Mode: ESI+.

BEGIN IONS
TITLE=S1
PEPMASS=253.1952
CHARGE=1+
81.0699 19 C6H9+ (loss of C13H16)
95.0856 26 C7H11+ (loss of C12H14)
107.0854 17 C8H11+ (loss of C11H14)
109.1013 21 C8H13+ (loss of C11H12)
123.0804 19
169.1007 19 C13H13+ (loss of C6H12)
183.1168 21 C14H15+ (loss of C5H10)
197.1326 34 C15H17+ (loss of C4H8)
211.1479 21 C16H19+ (loss of C3H6)
253.1952 100 C19H25+ (precursor)
END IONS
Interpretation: The ion is C19H25+. It comes off at 10.8 min.

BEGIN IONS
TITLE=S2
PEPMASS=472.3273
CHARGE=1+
93.0699 8 C7H9+
95.0854 8 C7H11+
107.0856 8 C8H11+
117.0546 100 C5H9O3+
121.0647 19 C8H9O+
161.0811 9 C7H13O4+
165.0909 13 C10H13O2+
233.1898 12 C16H25O+
277.2158 9 C18H29O2+ (loss of C7H17NO5)
472.3254 12 C25H46NO7+ (precursor)
END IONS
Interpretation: Likely formula C25H42O7 ([M+NH4]+, ion C25H46NO7+). It comes off at 10.8 min.

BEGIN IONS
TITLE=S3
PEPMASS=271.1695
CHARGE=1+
81.0700 14 C6H9+ (loss of C12H14O2)
95.0857 19 C7H11+ (loss of C11H12O2)
109.1013 19 C8H13+ (loss of C10H10O2)
119.0857 14 C9H11+ (loss of C9H12O2)
133.1015 15 C10H13+ (loss of C8H10O2)
149.0599 13 C9H9O2+ (loss of C9H14)
211.1486 16 C16H19+ (loss of C2H4O2)
215.1432 24 C15H19O+ (loss of C3H4O)
229.1589 14 C16H21O+ (loss of C2H2O)
271.1693 100 C18H23O2+ (precursor)
END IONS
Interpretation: The ion is C18H23O2+. It comes off at 10.8 min.

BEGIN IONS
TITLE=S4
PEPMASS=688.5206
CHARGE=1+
85.1013 16 C6H13+
87.0441 10 C4H7O2+
89.0598 100 C4H9O2+
97.1012 4 C7H13+
111.1168 3 C8H15+
117.0909 8 C6H13O2+
133.0859 51 C6H13O3+
177.1121 17 C8H17O4+
257.2476 6 C16H33O2+
301.2737 3 C18H37O3+
END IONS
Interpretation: Level 3: related to the [M+NH4]+ ion of Polidocanol, CCCCCCCCCCCCOCCOCCOCCOCCOCCOCCOCCOCCOCCO, with +C4H8O2 (+88.0524 Da). Ion C34H74NO12+, neutral C34H70O12. The scaffold is a hypothesis. It comes off at 10.8 min.

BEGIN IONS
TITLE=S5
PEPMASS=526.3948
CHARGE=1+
85.1013 23 C6H13+
87.0441 18 C4H7O2+
89.0597 59 C4H9O2+
103.0389 100 C4H7O3+
103.0753 24 C5H11O2+
133.0858 28 C6H13O3+
147.0652 10 C6H11O4+
147.1014 8 C7H15O3+
177.1121 8 C8H17O4+
257.2474 8 C16H33O2+
END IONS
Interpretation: Likely formula C26H52O9 ([M+NH4]+, ion C26H56NO9+). It comes off at 10.8 min.
Candidates for C26H52O9 [M+NH4]+, with the chance of each: CCCCCCCCCCCCOCCOCCOCCOCCOCCOCCOCC(=O)O, p=18% | not listed, p=82%

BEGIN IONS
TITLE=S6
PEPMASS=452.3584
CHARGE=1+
87.0441 31 C4H7O2+
89.0598 71 C4H9O2+
103.0390 100 C4H7O3+
103.0754 46 C5H11O2+
117.0546 26 C5H9O3+
121.0859 30 C5H13O3+
131.0703 29 C6H11O3+
133.0859 61 C6H13O3+
207.1228 40 C9H19O5+
253.1283 43 C10H21O7+ (loss of C13H29N)
END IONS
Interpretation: Likely formula C23H46O7 ([M+NH4]+, ion C23H50NO7+). Likely class: Carboxylic acids and derivatives. It comes off at 11.0 min.

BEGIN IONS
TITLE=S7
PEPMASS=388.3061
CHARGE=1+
81.0701 17 C6H9+
95.0856 81 C7H11+
97.0649 80 C6H9O+
109.1012 52 C8H13+
111.1169 24 C8H15+
137.0961 14 C9H13O+
155.1067 100 C9H15O2+
261.2213 16 C18H29O+ (loss of C3H13NO4)
279.2319 43 C18H31O2+ (loss of C3H11NO3)
311.2581 21 C19H35O3+ (loss of C2H7NO2)
END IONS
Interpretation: The ion is C21H42NO5+. It comes off at 11.0 min.

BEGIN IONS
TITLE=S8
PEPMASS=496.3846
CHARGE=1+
85.1013 19 C6H13+
87.0442 16 C4H7O2+
89.0598 60 C4H9O2+
103.0390 100 C4H7O3+
103.0753 27 C5H11O2+
131.0703 10 C6H11O3+
133.0859 27 C6H13O3+
147.0651 10 C6H11O4+
147.1015 21 C7H15O3+
297.1545 15 C12H25O8+ (loss of C13H29N)
END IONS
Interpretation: Likely formula C25H50O8 ([M+NH4]+, ion C25H54NO8+). Likely class: Carboxylic acids and derivatives. It comes off at 11.1 min.
Candidates for C25H50O8 [M+NH4]+, with the chance of each: CCCCCCCCCCCCCOCCOCCOCCOCCOCCOCC(=O)O, p=28% | not listed, p=72%

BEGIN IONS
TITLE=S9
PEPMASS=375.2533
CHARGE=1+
95.0855 57 C7H11+
109.1011 59 C8H13+
131.0856 61 C10H11+
143.0855 74 C11H11+
145.1011 65 C11H13+
157.1012 64 C12H13+
199.1482 58 C15H19+ (loss of C8H16O4)
255.2108 57 C19H27+ (loss of C4H8O4)
333.2426 100 C21H33O3+ (loss of C2H2O)
375.2530 92 C23H35O4+ (precursor)
END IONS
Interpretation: The ion is C23H35O4+. It comes off at 11.1 min.

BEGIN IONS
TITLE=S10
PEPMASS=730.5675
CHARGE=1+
89.0596 4
101.0961 12 C6H13O+
115.0754 5 C6H11O2+
115.1118 63 C7H15O+
117.0910 36 C6H13O2+
173.1537 100 C10H21O2+
175.1331 9 C9H19O3+
231.1953 10 C13H27O3+
END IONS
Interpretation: Likely formula C37H76O12 ([M+NH4]+, ion C37H80NO12+). Likely class: Organooxygen compounds. It comes off at 11.1 min.
Candidates for C37H76O12 [M+NH4]+, with the chance of each: CCCCOCC(C)OCC(C)OCC(C)OCC(C)OCC(C)OCC(C)OCC(C)OCC(C)OCC(C)OCC(C)OCC(C)O, p=38% | CCCCOC(C)COC(C)COC(C)COC(C)COC(C)COC(C)COC(C)COC(C)COC(C)COC(C)COC(C)CO, p=13% | CCCCOCCCOCCCOCCCOCCCOCCCOCCCOCCCOCCCOCCCOCCCOCCCO, p=3% | not listed, p=46%

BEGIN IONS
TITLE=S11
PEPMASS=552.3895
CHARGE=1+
89.0598 100
143.0855 42 C11H11+
145.1224 45 C8H17O2+
155.0854 47 C12H11+
157.1013 47 C12H13+
169.1012 49 C13H13+
183.1169 54 C14H15+
197.1325 71 C15H17+
253.1953 62 C19H25+
281.1902 96 C20H25O+
END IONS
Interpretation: Likely formula C31H50O7 ([M+NH4]+, ion C31H54NO7+). It comes off at 11.2 min.

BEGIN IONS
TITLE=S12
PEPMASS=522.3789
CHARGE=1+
81.0700 25 C6H9+
95.0855 53 C7H11+
107.0854 15 C8H11+
109.1011 26 C8H13+
179.1794 20 C13H23+
209.1326 14 C16H17+
276.2321 100 C18H30NO+
283.2057 23 C20H27O+
314.1595 16 C15H24NO6+
316.1755 63 C15H26NO6+
END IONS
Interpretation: The ion is C30H52NO6+. It comes off at 11.2 min.

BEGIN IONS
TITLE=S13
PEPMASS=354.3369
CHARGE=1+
81.0701 67 C6H9+
83.0857 76 C6H11+
85.1012 27 C6H13+
95.0855 82 C7H11+
97.1012 100 C7H13+
109.1012 39 C8H13+
111.1168 61 C8H15+
123.1169 25 C9H15+
319.2995 41 C22H39O+ (loss of H2O + NH3)
354.3365 45 C22H44NO2+ (precursor)
END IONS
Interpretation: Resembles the [M+H]+ spectrum of a known compound (NCCCCCCCCCCCCCCCC(=O)C1CCCCC1, m/z 338.3417); the precursor differs by +O. Likely C22H43NO2, observed as [M+H]+. The formula is firmer than the structure. It comes off at 11.2 min.

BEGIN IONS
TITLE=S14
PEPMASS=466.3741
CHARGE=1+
85.1013 21 C6H13+
87.0441 21 C4H7O2+
89.0598 43
103.0390 100 C4H7O3+
103.0753 73 C5H11O2+
117.0546 15 C5H9O3+
121.0859 16 C5H13O3+
133.0858 24
207.1227 21 C9H19O5+
253.1283 14 C10H21O7+
END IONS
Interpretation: Ion formula probably C24H52NO7+. It comes off at 11.2 min.
Candidates for C24H48O7 [M+NH4]+, with the chance of each: CCCCCCCCCCCCCCOCCOCCOCCOCCOCC(=O)O, p=31% | not listed, p=69%

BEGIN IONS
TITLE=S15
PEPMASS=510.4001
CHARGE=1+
85.1013 19 C6H13+
87.0442 14 C4H7O2+
89.0598 51 C4H9O2+
103.0390 100 C4H7O3+
103.0754 28 C5H11O2+
133.0860 18 C6H13O3+
147.0653 10 C6H11O4+
147.1016 20 C7H15O3+
297.1543 10 C12H25O8+
430.3218 13
END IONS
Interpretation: Likely formula C26H52O8 ([M+NH4]+, ion C26H56NO8+). It comes off at 11.2 min.
Candidates for C26H52O8 [M+NH4]+, with the chance of each: CCCCCCCCCCCCCCOCCOCCOCCOCCOCCOCC(=O)O, p=13% | not listed, p=87%

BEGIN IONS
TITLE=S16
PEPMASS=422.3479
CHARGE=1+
85.1013 23 C6H13+
87.0442 100 C4H7O2+
89.0598 41
103.0390 56 C4H7O3+
103.0754 23 C5H11O2+
117.0547 45 C5H9O3+
147.1015 29 C7H15O3+
163.0966 56 C7H15O4+
191.0916 15 C8H15O5+
209.1022 16 C8H17O6+
END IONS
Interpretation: Likely formula C22H44O6 ([M+NH4]+, ion C22H48NO6+). It comes off at 11.2 min.
Candidates for C22H44O6 [M+NH4]+, with the chance of each: 2-[2-[2-(2-tetradecoxyethoxy)ethoxy]ethoxy]acetic acid, CCCCCCCCCCCCCCOCCOCCOCCOCC(=O)O, p=18% | not listed, p=82%

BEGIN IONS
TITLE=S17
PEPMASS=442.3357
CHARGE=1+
81.0700 62 C6H9+
83.0858 37 C6H11+
95.0856 61 C7H11+
97.1013 39 C7H13+
109.1012 42 C8H13+
121.1011 34 C9H13+
123.1167 32 C9H15+
301.2897 40 C22H37+ (loss of C3H11NO3S)
319.2999 100 C22H39O+ (loss of C3H9NO2S)
336.3264 59 C22H42NO+ (loss of C3H6O2S)
END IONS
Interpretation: Formula C25H47NO3S ([M+H]+), rings plus double bonds: 3. No structure assigned. It comes off at 11.4 min.

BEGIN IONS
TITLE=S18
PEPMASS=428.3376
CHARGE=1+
81.0701 21 C6H9+
85.0649 14 C5H9O+
101.0597 34 C5H9O2+
107.0857 16 C8H11+
135.1172 16 C10H15+
149.1325 23 C11H17+
151.1118 16 C10H15O+
159.1170 35 C12H15+
177.1277 20 C12H17O+
195.1380 100 C12H19O2+
END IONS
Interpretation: Ion formula probably C24H46NO5+. This ion alone may not settle the call. It comes off at 11.4 min.

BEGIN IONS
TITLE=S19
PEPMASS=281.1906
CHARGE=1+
81.0701 10 C6H9+
169.1013 15 C13H13+ (loss of C7H12O)
183.1171 12 C14H15+ (loss of C6H10O)
195.1167 10 C15H15+ (loss of C5H10O)
197.1327 19 C15H17+ (loss of C5H8O)
221.1328 12 C17H17+ (loss of C3H8O)
225.1265 11 C16H17O+ (loss of C4H8)
253.1949 17 C19H25+ (loss of CO)
263.1793 12 C20H23+ (loss of H2O)
281.1901 100 C20H25O+ (precursor)
END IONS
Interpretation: The ion is C20H25O+. It comes off at 11.5 min.

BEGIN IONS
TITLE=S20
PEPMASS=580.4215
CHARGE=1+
109.1013 38 C8H13+
143.0854 44 C11H11+
155.0856 55 C12H11+
157.1013 45 C12H13+
169.1012 47 C13H13+
183.1168 53 C14H15+
197.1324 79 C15H17+
225.1282 41 C16H17O+
253.1953 57 C19H25+
281.1901 100 C20H25O+
END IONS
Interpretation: Likely formula C33H54O7 ([M+NH4]+, ion C33H58NO7+). It comes off at 11.5 min.

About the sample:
Source given for the study: environmental samples
MS platform: Q Exactive
Preparation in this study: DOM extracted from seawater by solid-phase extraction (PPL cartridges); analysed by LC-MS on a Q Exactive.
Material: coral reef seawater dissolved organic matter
Extract: solid-phase extraction (PPL)
Method: Q Exactive LC-MS
Setting: coral reef
Data set: DOM - Curacao Coral Reef
